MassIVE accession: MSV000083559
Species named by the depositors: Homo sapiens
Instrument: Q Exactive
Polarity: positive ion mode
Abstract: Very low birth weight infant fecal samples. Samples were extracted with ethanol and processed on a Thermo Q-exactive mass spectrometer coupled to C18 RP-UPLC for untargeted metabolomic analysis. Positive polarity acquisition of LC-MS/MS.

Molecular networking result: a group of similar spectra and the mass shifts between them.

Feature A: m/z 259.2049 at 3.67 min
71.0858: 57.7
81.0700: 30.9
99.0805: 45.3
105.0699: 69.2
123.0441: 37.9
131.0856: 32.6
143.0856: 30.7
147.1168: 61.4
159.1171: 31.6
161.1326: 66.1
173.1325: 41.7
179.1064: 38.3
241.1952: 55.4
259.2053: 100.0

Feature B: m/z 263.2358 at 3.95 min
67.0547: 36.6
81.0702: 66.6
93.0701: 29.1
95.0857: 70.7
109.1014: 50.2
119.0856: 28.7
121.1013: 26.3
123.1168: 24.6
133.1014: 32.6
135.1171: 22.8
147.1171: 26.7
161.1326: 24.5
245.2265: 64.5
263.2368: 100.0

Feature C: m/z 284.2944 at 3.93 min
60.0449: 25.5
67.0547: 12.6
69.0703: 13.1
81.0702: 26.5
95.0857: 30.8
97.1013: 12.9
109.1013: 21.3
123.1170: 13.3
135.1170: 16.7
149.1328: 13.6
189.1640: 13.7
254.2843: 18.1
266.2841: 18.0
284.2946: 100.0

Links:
C = B +H7N (21.0586)
B = A +H4 (4.0309)

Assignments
B: 2,4,6-Tri-tert-butylphenol, C18H30O, [M+H]+, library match (level 2). SMILES CC(C)(C)c1cc(C(C)(C)C)cc(C(C)(C)C)c1O. Class: Benzenoids > Benzene and substituted derivatives.
C: Composition C18H38NO+; not identified further. Possibly formed in the source. Confidence 0.99.
A: Composition C18H27O+; not identified further.
